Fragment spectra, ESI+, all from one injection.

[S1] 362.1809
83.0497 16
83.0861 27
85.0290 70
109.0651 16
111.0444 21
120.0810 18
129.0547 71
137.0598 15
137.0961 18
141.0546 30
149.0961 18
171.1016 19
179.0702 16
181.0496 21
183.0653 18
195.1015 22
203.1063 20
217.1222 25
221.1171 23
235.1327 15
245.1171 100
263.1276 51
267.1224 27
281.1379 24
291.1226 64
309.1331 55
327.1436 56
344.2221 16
Ion C16H28NO8+, likely [M+NH4]+ of C16H24O8; structure open. Observed at 252 s.
Annotated peaks: m/z 83.0497 C5H7O+; m/z 83.0861 C6H11+; m/z 85.0290 C4H5O2+; m/z 109.0651 C7H9O+; m/z 111.0444 C6H7O2+; m/z 129.0547 C6H9O3+; m/z 137.0598 C8H9O2+; m/z 137.0961 C9H13O+; m/z 141.0546 C7H9O3+; m/z 171.1016 C9H15O3+; m/z 179.0702 C10H11O3+; m/z 181.0496 C9H9O4+; m/z 183.0653 C9H11O4+; m/z 195.1015 C11H15O3+; m/z 203.1063 C13H15O2+; m/z 217.1222 C14H17O2+; m/z 221.1171 C13H17O3+; m/z 235.1327 C14H19O3+; m/z 245.1171 C15H17O3+; m/z 263.1276 C15H19O4+; m/z 267.1224 C14H19O5+; m/z 281.1379 C15H21O5+; m/z 291.1226 C16H19O5+; m/z 309.1331 C16H21O6+; m/z 327.1436 C16H23O7+

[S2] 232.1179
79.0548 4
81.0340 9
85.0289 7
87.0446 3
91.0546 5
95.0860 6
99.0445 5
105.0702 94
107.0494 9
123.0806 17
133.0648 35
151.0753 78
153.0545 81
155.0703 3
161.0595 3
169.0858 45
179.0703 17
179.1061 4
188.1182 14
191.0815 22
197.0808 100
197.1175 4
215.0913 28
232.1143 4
Ion C10H18NO5+, likely [M+NH4]+ of C10H14O5; structure open. Observed at 247 s.
Annotated peaks: m/z 79.0548 C6H7+; m/z 81.0340 C5H5O+; m/z 85.0289 C4H5O2+; m/z 91.0546 C7H7+; m/z 95.0860 C7H11+; m/z 99.0445 C5H7O2+; m/z 105.0702 C8H9+; m/z 107.0494 C7H7O+; m/z 133.0648 C9H9O+; m/z 151.0753 C9H11O2+; m/z 153.0545 C8H9O3+; m/z 169.0858 C9H13O3+; m/z 179.0703 C10H11O3+; m/z 197.0808 C10H13O4+; m/z 215.0913 C10H15O5+

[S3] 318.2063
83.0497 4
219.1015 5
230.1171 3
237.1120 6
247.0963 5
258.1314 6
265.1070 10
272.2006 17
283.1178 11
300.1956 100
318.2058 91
The ion is C19H28NO3+. Observed at 253 s.
Annotated peaks: m/z 219.1015 C13H15O3+; m/z 272.2006 C18H26NO+; m/z 300.1956 C19H26NO2+; m/z 318.2058 C19H28NO3+ (precursor)

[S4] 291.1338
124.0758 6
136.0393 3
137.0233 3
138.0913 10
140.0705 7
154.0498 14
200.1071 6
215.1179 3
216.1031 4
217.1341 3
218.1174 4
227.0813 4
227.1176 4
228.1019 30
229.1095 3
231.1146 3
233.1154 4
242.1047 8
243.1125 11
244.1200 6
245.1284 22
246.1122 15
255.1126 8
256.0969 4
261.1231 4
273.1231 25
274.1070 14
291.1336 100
Ion C15H19N2O4+, likely [M+H]+ of C15H18N2O4; structure open. Observed at 243 s.
Annotated peaks: m/z 124.0758 C7H10NO+; m/z 136.0393 C7H6NO2+; m/z 137.0233 C7H5O3+; m/z 138.0913 C8H12NO+; m/z 140.0705 C7H10NO2+; m/z 154.0498 C7H8NO3+; m/z 200.1071 C13H14NO+; m/z 215.1179 C13H15N2O+; m/z 217.1341 C13H17N2O+; m/z 218.1174 C13H16NO2+; m/z 227.0813 C13H11N2O2+; m/z 227.1176 C14H15N2O+; m/z 228.1019 C14H14NO2+; m/z 229.1095 C14H15NO2+•; m/z 242.1047 C14H14N2O2+•; m/z 243.1125 C14H15N2O2+; m/z 244.1200 C14H16N2O2+•; m/z 245.1284 C14H17N2O2+; m/z 246.1122 C14H16NO3+; m/z 255.1126 C15H15N2O2+; m/z 256.0969 C15H14NO3+; m/z 261.1231 C14H17N2O3+; m/z 273.1231 C15H17N2O3+; m/z 274.1070 C15H16NO4+; m/z 291.1336 C15H19N2O4+ (precursor)

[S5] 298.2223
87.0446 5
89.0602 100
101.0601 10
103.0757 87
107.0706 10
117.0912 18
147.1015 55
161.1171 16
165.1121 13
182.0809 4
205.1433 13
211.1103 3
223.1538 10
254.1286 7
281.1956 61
Ion C13H32NO6+, likely [M+NH4]+ of C13H28O6; structure open. Class: Organooxygen compounds. Observed at 254 s.
Annotated peaks: m/z 87.0446 C4H7O2+; m/z 89.0602 C4H9O2+; m/z 101.0601 C5H9O2+; m/z 103.0757 C5H11O2+; m/z 107.0706 C4H11O3+; m/z 117.0912 C6H13O2+; m/z 147.1015 C7H15O3+; m/z 161.1171 C8H17O3+; m/z 165.1121 C7H17O4+; m/z 205.1433 C10H21O4+; m/z 223.1538 C10H23O5+; m/z 281.1956 C13H29O6+
Possible structures for C13H28O6 [M+NH4]+ (probability): OCCCOCCCOCCCOCCOCCO (in silico): 9%; OCCCOCC(COCCCO)COCCCO: 3%; COCCOCCCOCCOCCOCCOC (in silico): 3%; OCCCOCCCOCCOCCOCCCO (in silico): 3%; other: 82%

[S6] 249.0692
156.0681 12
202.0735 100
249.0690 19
C12H13N2O2S+ fits the precursor and fragments; [M+H]+ of C12H12N2O2S. Structure not assigned. Observed at 243 s.
Annotated peaks: m/z 156.0681 C10H8N2+•; m/z 202.0735 C11H10N2O2+•; m/z 249.0690 C12H13N2O2S+ (precursor)

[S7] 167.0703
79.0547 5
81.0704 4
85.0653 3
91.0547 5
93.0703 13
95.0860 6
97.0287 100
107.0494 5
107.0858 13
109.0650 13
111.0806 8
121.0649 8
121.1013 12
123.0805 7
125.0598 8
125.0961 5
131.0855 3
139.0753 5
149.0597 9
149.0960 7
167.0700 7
The ion is C9H11O3+. Observed at 248 s.
Annotated peaks: m/z 79.0547 C6H7+; m/z 81.0704 C6H9+; m/z 91.0547 C7H7+; m/z 93.0703 C7H9+; m/z 95.0860 C7H11+; m/z 97.0287 C5H5O2+; m/z 107.0494 C7H7O+; m/z 109.0650 C7H9O+; m/z 111.0806 C7H11O+; m/z 121.0649 C8H9O+; m/z 125.0598 C7H9O2+; m/z 139.0753 C8H11O2+; m/z 149.0597 C9H9O2+; m/z 167.0700 C9H11O3+ (precursor)

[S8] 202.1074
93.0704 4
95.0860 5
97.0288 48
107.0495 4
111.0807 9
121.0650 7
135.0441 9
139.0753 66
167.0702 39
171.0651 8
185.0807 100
The ion is C9H16NO4+. Observed at 249 s.
Annotated peaks: m/z 93.0704 C7H9+; m/z 95.0860 C7H11+; m/z 97.0288 C5H5O2+; m/z 107.0495 C7H7O+; m/z 111.0807 C7H11O+; m/z 121.0650 C8H9O+; m/z 135.0441 C8H7O2+; m/z 139.0753 C8H11O2+; m/z 167.0702 C9H11O3+; m/z 171.0651 C8H11O4+; m/z 185.0807 C9H13O4+

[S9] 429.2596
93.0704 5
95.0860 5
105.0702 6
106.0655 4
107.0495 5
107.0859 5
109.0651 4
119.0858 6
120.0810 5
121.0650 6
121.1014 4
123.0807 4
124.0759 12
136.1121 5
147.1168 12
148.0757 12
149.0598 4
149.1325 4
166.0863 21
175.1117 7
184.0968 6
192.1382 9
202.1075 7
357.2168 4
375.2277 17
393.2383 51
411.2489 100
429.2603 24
Ion C21H37N2O7+, likely [M+H]+ of C21H36N2O7; structure open. Observed at 250 s.
Annotated peaks: m/z 93.0704 C7H9+; m/z 95.0860 C7H11+; m/z 105.0702 C8H9+; m/z 107.0495 C7H7O+; m/z 107.0859 C8H11+; m/z 119.0858 C9H11+; m/z 120.0810 C8H10N+; m/z 121.0650 C8H9O+; m/z 124.0759 C7H10NO+; m/z 136.1121 C9H14N+; m/z 147.1168 C11H15+; m/z 148.0757 C9H10NO+; m/z 149.0598 C9H9O2+; m/z 149.1325 C11H17+; m/z 166.0863 C9H12NO2+; m/z 175.1117 C12H15O+; m/z 184.0968 C9H14NO3+; m/z 192.1382 C12H18NO+; m/z 202.1075 C9H16NO4+; m/z 375.2277 C21H31N2O4+; m/z 393.2383 C21H33N2O5+; m/z 411.2489 C21H35N2O6+; m/z 429.2603 C21H37N2O7+ (precursor)

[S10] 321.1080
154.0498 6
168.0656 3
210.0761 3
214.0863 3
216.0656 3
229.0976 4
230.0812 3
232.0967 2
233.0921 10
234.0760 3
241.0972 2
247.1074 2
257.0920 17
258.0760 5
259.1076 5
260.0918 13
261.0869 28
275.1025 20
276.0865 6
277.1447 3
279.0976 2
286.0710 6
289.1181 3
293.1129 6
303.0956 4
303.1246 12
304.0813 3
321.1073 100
The ion is C15H17N2O6+. Observed at 255 s.
Annotated peaks: m/z 154.0498 C7H8NO3+; m/z 168.0656 C8H10NO3+; m/z 210.0761 C10H12NO4+; m/z 214.0863 C13H12NO2+; m/z 216.0656 C12H10NO3+; m/z 229.0976 C13H13N2O2+; m/z 230.0812 C13H12NO3+; m/z 232.0967 C13H14NO3+; m/z 233.0921 C12H13N2O3+; m/z 234.0760 C12H12NO4+; m/z 241.0972 C14H13N2O2+; m/z 247.1074 C13H15N2O3+; m/z 257.0920 C14H13N2O3+; m/z 258.0760 C14H12NO4+; m/z 259.1076 C14H15N2O3+; m/z 260.0918 C14H14NO4+; m/z 261.0869 C13H13N2O4+; m/z 275.1025 C14H15N2O4+; m/z 276.0865 C14H14NO5+; m/z 279.0976 C13H15N2O5+; m/z 286.0710 C15H12NO5+; m/z 293.1129 C14H17N2O5+; m/z 304.0813 C15H14NO6+; m/z 321.1073 C15H17N2O6+ (precursor)

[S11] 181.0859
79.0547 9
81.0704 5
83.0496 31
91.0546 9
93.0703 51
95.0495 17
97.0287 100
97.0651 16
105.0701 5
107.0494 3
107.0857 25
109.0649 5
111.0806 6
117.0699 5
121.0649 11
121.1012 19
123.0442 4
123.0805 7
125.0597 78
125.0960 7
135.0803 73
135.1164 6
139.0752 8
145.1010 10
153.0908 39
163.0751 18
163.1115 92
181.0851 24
The ion is C10H13O3+. Observed at 249 s.
Annotated peaks: m/z 79.0547 C6H7+; m/z 81.0704 C6H9+; m/z 83.0496 C5H7O+; m/z 91.0546 C7H7+; m/z 93.0703 C7H9+; m/z 95.0495 C6H7O+; m/z 97.0287 C5H5O2+; m/z 97.0651 C6H9O+; m/z 105.0701 C8H9+; m/z 107.0857 C8H11+; m/z 109.0649 C7H9O+; m/z 111.0806 C7H11O+; m/z 117.0699 C9H9+; m/z 121.0649 C8H9O+; m/z 125.0597 C7H9O2+; m/z 125.0960 C8H13O+; m/z 139.0752 C8H11O2+; m/z 153.0908 C9H13O2+; m/z 163.0751 C10H11O2+; m/z 181.0851 C10H13O3+ (precursor)

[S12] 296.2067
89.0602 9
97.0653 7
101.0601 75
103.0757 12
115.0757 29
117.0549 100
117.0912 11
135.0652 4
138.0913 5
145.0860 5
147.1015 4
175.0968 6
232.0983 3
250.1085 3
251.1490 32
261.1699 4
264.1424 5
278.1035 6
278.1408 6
Ion C13H30NO6+, likely [M+NH4]+ of C13H26O6; structure open. Observed at 248 s.
Annotated peaks: m/z 89.0602 C4H9O2+; m/z 97.0653 C6H9O+; m/z 101.0601 C5H9O2+; m/z 103.0757 C5H11O2+; m/z 115.0757 C6H11O2+; m/z 117.0549 C5H9O3+; m/z 117.0912 C6H13O2+; m/z 147.1015 C7H15O3+; m/z 251.1490 C11H23O6+

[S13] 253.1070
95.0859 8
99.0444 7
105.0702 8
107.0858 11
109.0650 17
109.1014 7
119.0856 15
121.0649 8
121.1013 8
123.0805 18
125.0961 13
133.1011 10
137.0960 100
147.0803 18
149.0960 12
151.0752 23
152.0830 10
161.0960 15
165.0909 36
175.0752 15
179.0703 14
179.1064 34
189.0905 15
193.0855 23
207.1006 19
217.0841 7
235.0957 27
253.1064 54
The ion is C13H17O5+. Observed at 252 s.
Annotated peaks: m/z 95.0859 C7H11+; m/z 99.0444 C5H7O2+; m/z 105.0702 C8H9+; m/z 107.0858 C8H11+; m/z 109.0650 C7H9O+; m/z 109.1014 C8H13+; m/z 119.0856 C9H11+; m/z 121.0649 C8H9O+; m/z 125.0961 C8H13O+; m/z 137.0960 C9H13O+; m/z 147.0803 C10H11O+; m/z 151.0752 C9H11O2+; m/z 161.0960 C11H13O+; m/z 165.0909 C10H13O2+; m/z 175.0752 C11H11O2+; m/z 179.0703 C10H11O3+; m/z 179.1064 C11H15O2+; m/z 189.0905 C12H13O2+; m/z 193.0855 C11H13O3+; m/z 235.0957 C13H15O4+; m/z 253.1064 C13H17O5+ (precursor)

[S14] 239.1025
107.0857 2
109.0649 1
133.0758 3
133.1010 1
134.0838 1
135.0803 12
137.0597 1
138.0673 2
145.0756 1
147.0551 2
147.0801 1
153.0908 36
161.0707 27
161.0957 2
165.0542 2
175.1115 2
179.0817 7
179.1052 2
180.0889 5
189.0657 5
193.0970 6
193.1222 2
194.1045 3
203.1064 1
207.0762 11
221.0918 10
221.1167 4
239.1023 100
Ion C11H15N2O4+, likely [M+H]+ of C11H14N2O4; structure open. Observed at 255 s.
Annotated peaks: m/z 107.0857 C8H11+; m/z 133.0758 C8H9N2+; m/z 137.0597 C8H9O2+; m/z 147.0551 C8H7N2O+; m/z 153.0908 C9H13O2+; m/z 161.0707 C9H9N2O+; m/z 165.0542 C9H9O3+; m/z 179.0817 C9H11N2O2+; m/z 180.0889 C9H12N2O2+•; m/z 189.0657 C10H9N2O2+; m/z 193.0970 C10H13N2O2+; m/z 207.0762 C10H11N2O3+; m/z 221.0918 C11H13N2O3+; m/z 239.1023 C11H15N2O4+ (precursor)
Possible structures for C11H14N2O4 [M+H]+ (probability): 3-[5-(3-methoxy-3-oxopropyl)pyrazin-2-yl]propanoic acid, COC(=O)CCc1cnc(CCC(=O)O)cn1: 17%; other: 83%

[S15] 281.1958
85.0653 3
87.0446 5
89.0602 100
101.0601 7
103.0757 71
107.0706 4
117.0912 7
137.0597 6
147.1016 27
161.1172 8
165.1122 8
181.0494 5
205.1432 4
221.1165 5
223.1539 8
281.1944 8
Ion C13H29O6+, likely [M+H]+ of C13H28O6; structure open. Class: Organooxygen compounds. Observed at 251 s.
Annotated peaks: m/z 87.0446 C4H7O2+; m/z 89.0602 C4H9O2+; m/z 101.0601 C5H9O2+; m/z 103.0757 C5H11O2+; m/z 117.0912 C6H13O2+; m/z 137.0597 C8H9O2+; m/z 147.1016 C7H15O3+; m/z 161.1172 C8H17O3+; m/z 165.1122 C7H17O4+; m/z 205.1432 C10H21O4+; m/z 223.1539 C10H23O5+; m/z 281.1944 C13H29O6+ (precursor)

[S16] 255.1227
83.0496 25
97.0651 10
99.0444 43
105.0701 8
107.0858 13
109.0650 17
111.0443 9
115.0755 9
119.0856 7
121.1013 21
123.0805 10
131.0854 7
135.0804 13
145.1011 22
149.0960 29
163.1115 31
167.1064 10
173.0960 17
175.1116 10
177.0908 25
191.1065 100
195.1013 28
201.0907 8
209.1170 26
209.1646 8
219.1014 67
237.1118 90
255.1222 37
Ion C13H19O5+, likely [M+H]+ of C13H18O5; structure open. Observed at 247 s.
Annotated peaks: m/z 83.0496 C5H7O+; m/z 97.0651 C6H9O+; m/z 99.0444 C5H7O2+; m/z 105.0701 C8H9+; m/z 107.0858 C8H11+; m/z 109.0650 C7H9O+; m/z 111.0443 C6H7O2+; m/z 115.0755 C6H11O2+; m/z 119.0856 C9H11+; m/z 131.0854 C10H11+; m/z 163.1115 C11H15O+; m/z 167.1064 C10H15O2+; m/z 173.0960 C12H13O+; m/z 175.1116 C12H15O+; m/z 177.0908 C11H13O2+; m/z 191.1065 C12H15O2+; m/z 195.1013 C11H15O3+; m/z 201.0907 C13H13O2+; m/z 209.1170 C12H17O3+; m/z 219.1014 C13H15O3+; m/z 237.1118 C13H17O4+; m/z 255.1222 C13H19O5+ (precursor)

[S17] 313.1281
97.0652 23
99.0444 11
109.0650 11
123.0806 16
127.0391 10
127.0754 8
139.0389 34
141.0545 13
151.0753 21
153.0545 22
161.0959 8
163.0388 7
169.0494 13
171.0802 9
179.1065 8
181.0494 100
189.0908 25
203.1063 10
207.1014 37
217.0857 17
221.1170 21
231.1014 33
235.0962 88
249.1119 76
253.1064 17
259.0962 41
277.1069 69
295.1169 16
Ion C15H21O7+, likely [M+H]+ of C15H20O7; structure open. Observed at 252 s.
Annotated peaks: m/z 97.0652 C6H9O+; m/z 99.0444 C5H7O2+; m/z 109.0650 C7H9O+; m/z 127.0391 C6H7O3+; m/z 127.0754 C7H11O2+; m/z 139.0389 C7H7O3+; m/z 141.0545 C7H9O3+; m/z 151.0753 C9H11O2+; m/z 153.0545 C8H9O3+; m/z 161.0959 C11H13O+; m/z 163.0388 C9H7O3+; m/z 169.0494 C8H9O4+; m/z 171.0802 C12H11O+; m/z 179.1065 C11H15O2+; m/z 181.0494 C9H9O4+; m/z 189.0908 C12H13O2+; m/z 203.1063 C13H15O2+; m/z 207.1014 C12H15O3+; m/z 217.0857 C13H13O3+; m/z 221.1170 C13H17O3+; m/z 231.1014 C14H15O3+; m/z 235.0962 C13H15O4+; m/z 249.1119 C14H17O4+; m/z 253.1064 C13H17O5+; m/z 259.0962 C15H15O4+; m/z 277.1069 C15H17O5+; m/z 295.1169 C15H19O6+

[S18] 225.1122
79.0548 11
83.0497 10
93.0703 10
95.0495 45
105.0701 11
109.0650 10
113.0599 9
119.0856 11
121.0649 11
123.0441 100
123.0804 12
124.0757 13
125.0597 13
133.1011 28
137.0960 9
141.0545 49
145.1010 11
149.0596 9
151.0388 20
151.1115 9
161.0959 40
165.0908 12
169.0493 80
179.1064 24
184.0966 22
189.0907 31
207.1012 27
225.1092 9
The ion is C12H17O4+. Observed at 243 s.
Annotated peaks: m/z 79.0548 C6H7+; m/z 83.0497 C5H7O+; m/z 93.0703 C7H9+; m/z 95.0495 C6H7O+; m/z 105.0701 C8H9+; m/z 109.0650 C7H9O+; m/z 113.0599 C6H9O2+; m/z 119.0856 C9H11+; m/z 121.0649 C8H9O+; m/z 123.0441 C7H7O2+; m/z 125.0597 C7H9O2+; m/z 137.0960 C9H13O+; m/z 141.0545 C7H9O3+; m/z 149.0596 C9H9O2+; m/z 151.0388 C8H7O3+; m/z 151.1115 C10H15O+; m/z 161.0959 C11H13O+; m/z 165.0908 C10H13O2+; m/z 169.0493 C8H9O4+; m/z 179.1064 C11H15O2+; m/z 189.0907 C12H13O2+; m/z 207.1012 C12H15O3+

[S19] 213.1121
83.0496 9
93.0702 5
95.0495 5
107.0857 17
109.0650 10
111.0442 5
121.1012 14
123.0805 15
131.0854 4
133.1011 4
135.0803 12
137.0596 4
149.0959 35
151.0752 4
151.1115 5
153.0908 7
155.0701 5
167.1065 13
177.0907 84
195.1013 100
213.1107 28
Level 3: related to the [M+H]+ ion of Loliolide, CC1(C)CC(O)CC2(C)OC(=O)C=C12, with +O (+15.9949 Da). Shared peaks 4, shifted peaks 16. Likely C11H16O4, observed as [M+H]+. The link is tentative. Observed at 251 s.
Annotated peaks: m/z 83.0496 C5H7O+; m/z 93.0702 C7H9+; m/z 95.0495 C6H7O+; m/z 107.0857 C8H11+; m/z 109.0650 C7H9O+; m/z 111.0442 C6H7O2+; m/z 131.0854 C10H11+; m/z 137.0596 C8H9O2+; m/z 151.0752 C9H11O2+; m/z 151.1115 C10H15O+; m/z 153.0908 C9H13O2+; m/z 167.1065 C10H15O2+; m/z 177.0907 C11H13O2+; m/z 195.1013 C11H15O3+; m/z 213.1107 C11H17O4+ (precursor)

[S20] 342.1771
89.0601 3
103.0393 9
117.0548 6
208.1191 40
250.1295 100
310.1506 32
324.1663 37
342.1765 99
Best ion formula, uncertain: C14H24N5O5+. Observed at 246 s.
Annotated peaks: m/z 103.0393 C4H7O3+; m/z 117.0548 C5H9O3+; m/z 250.1295 C11H16N5O2+; m/z 310.1506 C13H20N5O4+; m/z 324.1663 C14H22N5O4+; m/z 342.1765 C14H24N5O5+ (precursor)

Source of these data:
Species named by the depositors: Bacillariophyta
Acquired on: Q Exactive
Preparation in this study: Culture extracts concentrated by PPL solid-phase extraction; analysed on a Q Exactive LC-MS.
Extract: PPL solid-phase extraction
Title: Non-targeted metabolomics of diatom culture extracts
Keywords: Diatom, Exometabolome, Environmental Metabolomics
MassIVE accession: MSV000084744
